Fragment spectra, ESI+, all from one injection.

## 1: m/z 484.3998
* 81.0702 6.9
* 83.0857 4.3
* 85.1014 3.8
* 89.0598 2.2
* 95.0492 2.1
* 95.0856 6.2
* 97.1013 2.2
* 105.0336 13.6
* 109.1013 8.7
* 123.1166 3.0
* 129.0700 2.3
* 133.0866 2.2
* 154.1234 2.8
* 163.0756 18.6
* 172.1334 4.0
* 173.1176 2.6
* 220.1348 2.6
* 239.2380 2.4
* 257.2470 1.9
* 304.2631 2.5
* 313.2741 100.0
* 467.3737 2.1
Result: Best ion formula, uncertain: C28H54NO5+. Confidence 0.63. Retention time: 711 s.
Peak formulas, by exact mass: 313.2741 C19H37O3+; 172.1334 C9H18NO2+; 163.0756 C10H11O2+; 109.1013 C8H13+; 105.0336 C7H5O+; 95.0856 C7H11+; 83.0857 C6H11+; 81.0702 C6H9+

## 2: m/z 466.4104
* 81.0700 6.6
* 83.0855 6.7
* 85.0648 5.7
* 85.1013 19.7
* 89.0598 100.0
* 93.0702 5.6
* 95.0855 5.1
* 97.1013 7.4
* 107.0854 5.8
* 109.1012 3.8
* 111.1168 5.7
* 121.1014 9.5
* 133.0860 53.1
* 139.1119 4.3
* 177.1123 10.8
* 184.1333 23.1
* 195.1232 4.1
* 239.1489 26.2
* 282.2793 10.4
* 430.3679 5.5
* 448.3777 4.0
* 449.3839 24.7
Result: The ion is C25H56NO6+. Confidence 1.00. Retention time: 701 s.
Peak formulas, by exact mass: 449.3839 C25H53O6+; 239.1489 C10H23O6+; 195.1232 C8H19O5+; 184.1333 C10H18NO2+; 139.1119 C9H15O+; 111.1168 C8H15+; 107.0854 C8H11+; 97.1013 C7H13+; 95.0855 C7H11+; 93.0702 C7H9+; 85.1013 C6H13+; 85.0648 C5H9O+; 83.0855 C6H11+; 81.0700 C6H9+

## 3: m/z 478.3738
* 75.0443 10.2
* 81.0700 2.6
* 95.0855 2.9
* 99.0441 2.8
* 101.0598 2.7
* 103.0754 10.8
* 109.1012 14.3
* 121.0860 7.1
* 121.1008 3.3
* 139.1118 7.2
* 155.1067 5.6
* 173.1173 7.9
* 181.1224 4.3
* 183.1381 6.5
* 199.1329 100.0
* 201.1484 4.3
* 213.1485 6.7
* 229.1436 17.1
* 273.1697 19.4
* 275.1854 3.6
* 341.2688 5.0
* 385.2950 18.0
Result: C25H52NO7+; most likely C25H48O7 as [M+NH4]+. No structure assigned. Confidence 0.93. Retention time: 674 s.
Peak formulas, by exact mass: 385.2950 C22H41O5+; 229.1436 C12H21O4+; 213.1485 C12H21O3+; 201.1484 C11H21O3+; 199.1329 C11H19O3+; 183.1381 C11H19O2+; 181.1224 C11H17O2+; 173.1173 C9H17O3+; 155.1067 C9H15O2+; 139.1118 C9H15O+; 109.1012 C8H13+; 103.0754 C5H11O2+; 75.0443 C3H7O2+

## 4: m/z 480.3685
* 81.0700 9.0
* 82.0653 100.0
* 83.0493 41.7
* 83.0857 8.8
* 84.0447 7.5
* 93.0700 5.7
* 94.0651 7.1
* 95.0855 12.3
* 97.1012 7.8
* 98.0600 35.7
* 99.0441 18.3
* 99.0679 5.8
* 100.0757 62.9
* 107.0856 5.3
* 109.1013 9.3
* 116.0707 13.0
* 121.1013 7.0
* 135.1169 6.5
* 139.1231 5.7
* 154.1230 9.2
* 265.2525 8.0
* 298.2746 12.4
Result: Best ion formula, uncertain: C28H50NO5+. This ion alone may not settle the call. Confidence 0.65. Retention time: 694 s.
Peak formulas, by exact mass: 298.2746 C18H36NO2+; 265.2525 C18H33O+; 154.1230 C9H16NO+; 135.1169 C10H15+; 116.0707 C5H10NO2+; 109.1013 C8H13+; 107.0856 C8H11+; 100.0757 C5H10NO+; 99.0441 C5H7O2+; 98.0600 C5H8NO+; 97.1012 C7H13+; 95.0855 C7H11+; 94.0651 C6H8N+; 93.0700 C7H9+; 84.0447 C4H6NO+; 83.0857 C6H11+; 83.0493 C5H7O+; 82.0653 C5H8N+; 81.0700 C6H9+

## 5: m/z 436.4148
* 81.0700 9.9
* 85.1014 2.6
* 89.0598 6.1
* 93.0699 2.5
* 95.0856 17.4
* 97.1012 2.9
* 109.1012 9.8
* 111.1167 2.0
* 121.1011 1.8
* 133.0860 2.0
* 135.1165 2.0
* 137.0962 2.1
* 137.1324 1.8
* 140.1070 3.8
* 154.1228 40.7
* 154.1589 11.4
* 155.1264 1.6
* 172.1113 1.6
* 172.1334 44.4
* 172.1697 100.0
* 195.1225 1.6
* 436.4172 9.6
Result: The ion is C28H54NO2+. Confidence 0.97. Retention time: 721 s.
Peak formulas, by exact mass: 436.4172 precursor; 172.1697 C10H22NO+; 172.1334 C9H18NO2+; 154.1589 C10H20N+; 154.1228 C9H16NO+; 109.1012 C8H13+; 95.0856 C7H11+; 81.0700 C6H9+

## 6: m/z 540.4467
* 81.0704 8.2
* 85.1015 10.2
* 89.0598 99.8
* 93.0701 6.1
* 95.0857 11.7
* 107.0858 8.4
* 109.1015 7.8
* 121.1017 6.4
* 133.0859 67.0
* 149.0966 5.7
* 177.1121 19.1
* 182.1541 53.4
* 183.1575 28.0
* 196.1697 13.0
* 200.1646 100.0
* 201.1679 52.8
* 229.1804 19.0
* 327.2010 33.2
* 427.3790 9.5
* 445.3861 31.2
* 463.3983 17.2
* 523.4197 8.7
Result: The ion is C28H62NO8+. Confidence 0.98. Retention time: 685 s.
Peak formulas, by exact mass: 523.4197 C28H59O8+; 463.3983 C26H55O6+; 427.3790 C26H51O4+; 327.2010 C14H31O8+; 229.1804 C13H25O3+; 200.1646 C11H22NO2+; 196.1697 C12H22NO+; 182.1541 C11H20NO+; 149.0966 C10H13O+; 109.1015 C8H13+; 107.0858 C8H11+; 95.0857 C7H11+; 93.0701 C7H9+; 85.1015 C6H13+; 81.0704 C6H9+

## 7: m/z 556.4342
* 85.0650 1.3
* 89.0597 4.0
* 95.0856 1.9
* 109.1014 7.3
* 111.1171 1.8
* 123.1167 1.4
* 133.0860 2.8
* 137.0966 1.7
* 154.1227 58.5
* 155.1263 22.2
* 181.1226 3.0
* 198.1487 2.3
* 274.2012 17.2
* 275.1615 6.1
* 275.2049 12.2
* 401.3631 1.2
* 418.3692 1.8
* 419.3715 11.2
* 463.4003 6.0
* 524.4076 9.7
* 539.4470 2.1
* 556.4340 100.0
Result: The ion is C33H59NNaO4+. This ion alone may not settle the call. Confidence 0.90. Retention time: 717 s.
Peak formulas, by exact mass: 556.4340 precursor; 524.4076 C32H55NNaO3+; 275.1615 C15H24NaO3+; 274.2012 C14H28NO4+; 181.1226 C11H17O2+; 154.1227 C9H16NO+; 109.1014 C8H13+

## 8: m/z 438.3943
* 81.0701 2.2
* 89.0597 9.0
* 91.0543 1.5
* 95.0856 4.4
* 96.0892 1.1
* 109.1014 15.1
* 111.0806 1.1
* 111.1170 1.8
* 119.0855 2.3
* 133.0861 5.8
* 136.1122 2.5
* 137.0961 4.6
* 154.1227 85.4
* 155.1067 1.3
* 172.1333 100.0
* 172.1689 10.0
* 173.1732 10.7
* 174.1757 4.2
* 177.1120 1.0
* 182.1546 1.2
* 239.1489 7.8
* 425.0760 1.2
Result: C27H52NO3+; most likely C27H51NO3 as [M+H]+. No structure assigned. Confidence 0.94. Retention time: 719 s.
Structure candidates for C27H51NO3 [M+H]+, most likely first: CCCCCCCCCCCCCCCCCC(=O)NCC1(CC(=O)O)CCCCC1 (in silico): 0.21; not listed: 0.79
Peak formulas, by exact mass: 172.1689 C10H22NO+; 172.1333 C9H18NO2+; 154.1227 C9H16NO+; 137.0961 C9H13O+; 109.1014 C8H13+; 95.0856 C7H11+

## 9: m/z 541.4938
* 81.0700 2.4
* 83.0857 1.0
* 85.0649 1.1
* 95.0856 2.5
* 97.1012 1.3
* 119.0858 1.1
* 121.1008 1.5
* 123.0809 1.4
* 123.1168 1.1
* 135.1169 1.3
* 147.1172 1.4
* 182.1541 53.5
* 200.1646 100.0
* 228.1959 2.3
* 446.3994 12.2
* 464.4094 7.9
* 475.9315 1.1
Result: Best ion formula, uncertain: C32H65N2O4+. Class: Fatty Acyls. Confidence 0.88. Retention time: 711 s.
Peak formulas, by exact mass: 464.4094 C29H54NO3+; 446.3994 C29H52NO2+; 200.1646 C11H22NO2+; 182.1541 C11H20NO+

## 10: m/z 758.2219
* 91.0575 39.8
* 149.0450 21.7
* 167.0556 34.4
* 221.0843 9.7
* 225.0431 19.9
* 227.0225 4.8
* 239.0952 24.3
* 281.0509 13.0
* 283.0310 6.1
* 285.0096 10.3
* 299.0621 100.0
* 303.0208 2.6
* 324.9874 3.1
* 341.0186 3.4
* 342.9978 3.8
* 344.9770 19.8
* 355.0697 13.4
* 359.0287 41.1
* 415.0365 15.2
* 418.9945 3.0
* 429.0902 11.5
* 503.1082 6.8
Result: Not annotated. Retention time: 726 s.

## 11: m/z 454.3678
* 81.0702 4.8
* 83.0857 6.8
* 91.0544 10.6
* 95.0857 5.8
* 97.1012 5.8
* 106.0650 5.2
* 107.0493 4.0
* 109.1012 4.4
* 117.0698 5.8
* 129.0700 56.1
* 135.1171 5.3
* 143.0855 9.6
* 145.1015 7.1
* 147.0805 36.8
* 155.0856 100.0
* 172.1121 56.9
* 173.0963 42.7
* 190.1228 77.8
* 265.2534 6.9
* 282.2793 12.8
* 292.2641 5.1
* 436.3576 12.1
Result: Best ion formula, uncertain: C30H48NO2+. Confidence 0.75. Retention time: 718 s.
Peak formulas, by exact mass: 436.3576 C30H46NO+; 292.2641 C19H34NO+; 282.2793 C18H36NO+; 265.2534 C18H33O+; 190.1228 C12H16NO+; 173.0963 C12H13O+; 172.1121 C12H14N+; 155.0856 C12H11+; 147.0805 C10H11O+; 145.1015 C11H13+; 143.0855 C11H11+; 135.1171 C10H15+; 129.0700 C10H9+; 117.0698 C9H9+; 109.1012 C8H13+; 107.0493 C7H7O+; 106.0650 C7H8N+; 97.1012 C7H13+; 95.0857 C7H11+; 91.0544 C7H7+; 83.0857 C6H11+; 81.0702 C6H9+

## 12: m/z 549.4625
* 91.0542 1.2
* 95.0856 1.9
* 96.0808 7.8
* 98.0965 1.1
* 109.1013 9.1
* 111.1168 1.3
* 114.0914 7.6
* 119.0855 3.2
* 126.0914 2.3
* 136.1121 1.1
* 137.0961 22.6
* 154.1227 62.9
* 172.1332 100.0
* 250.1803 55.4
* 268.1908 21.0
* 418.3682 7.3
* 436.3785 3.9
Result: Best ion formula, uncertain: C33H61N2O4+. This ion alone may not settle the call. Confidence 0.64. Retention time: 687 s.
Peak formulas, by exact mass: 418.3682 C27H48NO2+; 268.1908 C15H26NO3+; 250.1803 C15H24NO2+; 172.1332 C9H18NO2+; 154.1227 C9H16NO+; 137.0961 C9H13O+; 114.0914 C6H12NO+; 109.1013 C8H13+; 96.0808 C6H10N+

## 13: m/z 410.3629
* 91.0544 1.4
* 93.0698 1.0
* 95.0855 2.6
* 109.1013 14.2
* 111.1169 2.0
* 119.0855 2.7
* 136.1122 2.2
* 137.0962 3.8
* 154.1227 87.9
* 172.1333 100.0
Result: C25H48NO3+; most likely C25H47NO3 as [M+H]+. No structure assigned. Confidence 0.95. Retention time: 687 s.
Structure candidates for C25H47NO3 [M+H]+, most likely first: CCCCCCCCCCCCCCCC(=O)NCC1(CC(=O)O)CCCCC1 (in silico): 0.15; 2-(hexadecanoylamino)-6-methyl-5-methylideneheptanoic acid, C=C(CCC(NC(=O)CCCCCCCCCCCCCCC)C(=O)O)C(C)C: 0.05; not listed: 0.80
Peak formulas, by exact mass: 172.1333 C9H18NO2+; 154.1227 C9H16NO+; 109.1013 C8H13+

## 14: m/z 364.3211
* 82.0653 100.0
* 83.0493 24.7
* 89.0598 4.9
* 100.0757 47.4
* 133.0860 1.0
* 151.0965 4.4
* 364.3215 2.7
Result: The ion is C23H42NO2+. Confidence 0.99. Retention time: 685 s.
Peak formulas, by exact mass: 364.3215 precursor; 100.0757 C5H10NO+; 83.0493 C5H7O+; 82.0653 C5H8N+

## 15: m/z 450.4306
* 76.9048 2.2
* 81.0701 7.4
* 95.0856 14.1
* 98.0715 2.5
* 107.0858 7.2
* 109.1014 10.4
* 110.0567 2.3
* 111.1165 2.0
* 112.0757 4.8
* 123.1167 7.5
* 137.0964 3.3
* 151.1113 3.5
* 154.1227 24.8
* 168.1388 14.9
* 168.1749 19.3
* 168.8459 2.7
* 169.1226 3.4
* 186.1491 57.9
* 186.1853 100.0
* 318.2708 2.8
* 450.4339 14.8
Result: The ion is C29H56NO2+. Confidence 0.93. Retention time: 736 s.
Peak formulas, by exact mass: 450.4339 precursor; 186.1853 C11H24NO+; 186.1491 C10H20NO2+; 168.1749 C11H22N+; 168.1388 C10H18NO+; 154.1227 C9H16NO+; 123.1167 C9H15+; 112.0757 C6H10NO+; 109.1014 C8H13+; 107.0858 C8H11+; 95.0856 C7H11+; 81.0701 C6H9+

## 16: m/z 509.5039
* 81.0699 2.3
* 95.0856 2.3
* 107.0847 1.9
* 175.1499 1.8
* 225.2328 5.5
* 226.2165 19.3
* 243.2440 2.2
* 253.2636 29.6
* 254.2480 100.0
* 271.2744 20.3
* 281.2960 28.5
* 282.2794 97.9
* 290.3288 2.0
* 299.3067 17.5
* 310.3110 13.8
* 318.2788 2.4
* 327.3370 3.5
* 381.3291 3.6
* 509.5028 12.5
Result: C32H65N2O2+; most likely C32H64N2O2 as [M+H]+. No structure assigned. Confidence 0.93. Retention time: 729 s.
Structure candidates for C32H64N2O2 [M+H]+, most likely first: N-[2-(tetradecanoylamino)ethyl]hexadecanamide, CCCCCCCCCCCCCCCC(=O)NCCNC(=O)CCCCCCCCCCCCC: 0.50; not listed: 0.50
Peak formulas, by exact mass: 509.5028 precursor; 310.3110 C20H40NO+; 299.3067 C18H39N2O+; 282.2794 C18H36NO+; 281.2960 C18H37N2+; 271.2744 C16H35N2O+; 254.2480 C16H32NO+; 253.2636 C16H33N2+; 226.2165 C14H28NO+; 225.2328 C14H29N2+

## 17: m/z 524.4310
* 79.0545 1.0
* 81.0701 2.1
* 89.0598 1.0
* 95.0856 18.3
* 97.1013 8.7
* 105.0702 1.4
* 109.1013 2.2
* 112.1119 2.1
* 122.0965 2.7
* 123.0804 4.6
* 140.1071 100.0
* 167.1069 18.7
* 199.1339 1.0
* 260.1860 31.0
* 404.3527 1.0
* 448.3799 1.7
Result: The ion is C31H58NO5+. Confidence 0.96. Retention time: 707 s.
Peak formulas, by exact mass: 260.1860 C13H26NO4+; 167.1069 C10H15O2+; 140.1071 C8H14NO+; 123.0804 C8H11O+; 97.1013 C7H13+; 95.0856 C7H11+

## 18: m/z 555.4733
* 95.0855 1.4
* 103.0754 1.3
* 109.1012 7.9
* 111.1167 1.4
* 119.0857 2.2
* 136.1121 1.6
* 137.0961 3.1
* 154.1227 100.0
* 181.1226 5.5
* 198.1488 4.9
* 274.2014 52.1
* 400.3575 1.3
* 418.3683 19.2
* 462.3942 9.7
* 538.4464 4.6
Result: The ion is C32H63N2O5+. Confidence 1.00. Retention time: 716 s.
Peak formulas, by exact mass: 538.4464 C32H60NO5+; 462.3942 C29H52NO3+; 274.2014 C14H28NO4+; 198.1488 C11H20NO2+; 181.1226 C11H17O2+; 154.1227 C9H16NO+; 109.1012 C8H13+

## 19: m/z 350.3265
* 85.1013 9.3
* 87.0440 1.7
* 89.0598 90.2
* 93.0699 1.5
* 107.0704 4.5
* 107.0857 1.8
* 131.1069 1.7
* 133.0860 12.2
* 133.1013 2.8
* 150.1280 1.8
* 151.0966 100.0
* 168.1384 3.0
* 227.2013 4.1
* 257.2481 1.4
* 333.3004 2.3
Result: C19H44NO4+; most likely C19H40O4 as [M+NH4]+. No structure assigned. Confidence 0.94. Retention time: 670 s.
Structure candidates for C19H40O4 [M+NH4]+, most likely first: 2-[2-(2-tridecoxyethoxy)ethoxy]ethanol, CCCCCCCCCCCCCOCCOCCOCCO: 0.50; 2-[2-(2-tridecan-2-yloxyethoxy)ethoxy]ethanol, CCCCCCCCCCCC(C)OCCOCCOCCO: 0.09; not listed: 0.41
Peak formulas, by exact mass: 151.0966 C6H15O4+; 107.0704 C4H11O3+; 85.1013 C6H13+

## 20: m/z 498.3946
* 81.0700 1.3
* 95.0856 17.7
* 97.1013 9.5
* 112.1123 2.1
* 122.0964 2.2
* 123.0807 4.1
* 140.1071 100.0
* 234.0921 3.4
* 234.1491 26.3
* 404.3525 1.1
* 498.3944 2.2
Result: The ion is C32H52NO3+. Confidence 0.97. Retention time: 730 s.
Peak formulas, by exact mass: 498.3944 precursor; 234.1491 C14H20NO2+; 140.1071 C8H14NO+; 123.0807 C8H11O+; 97.1013 C7H13+; 95.0856 C7H11+

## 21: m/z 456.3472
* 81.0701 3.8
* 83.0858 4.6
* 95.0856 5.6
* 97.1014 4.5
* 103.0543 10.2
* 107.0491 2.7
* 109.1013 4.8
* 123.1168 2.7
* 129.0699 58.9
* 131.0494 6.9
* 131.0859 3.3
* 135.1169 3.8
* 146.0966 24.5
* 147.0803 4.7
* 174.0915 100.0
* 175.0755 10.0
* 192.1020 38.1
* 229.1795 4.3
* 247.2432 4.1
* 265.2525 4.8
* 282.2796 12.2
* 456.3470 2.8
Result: The ion is C29H46NO3+. Confidence 0.98. Retention time: 684 s.
Peak formulas, by exact mass: 456.3470 precursor; 282.2796 C18H36NO+; 265.2525 C18H33O+; 229.1795 C13H25O3+; 192.1020 C11H14NO2+; 175.0755 C11H11O2+; 174.0915 C11H12NO+; 147.0803 C10H11O+; 146.0966 C10H12N+; 131.0494 C9H7O+; 129.0699 C10H9+; 109.1013 C8H13+; 103.0543 C8H7+; 97.1014 C7H13+; 95.0856 C7H11+; 83.0858 C6H11+

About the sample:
Source given for the study: environmental samples
Instrument: Q Exactive
Study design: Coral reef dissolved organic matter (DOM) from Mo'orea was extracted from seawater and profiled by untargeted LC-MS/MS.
Material: seawater DOM (PPL extract)
Method: Q Exactive LC-MS/MS, PPL extract
Setting: coral reef, Mo'orea
Project: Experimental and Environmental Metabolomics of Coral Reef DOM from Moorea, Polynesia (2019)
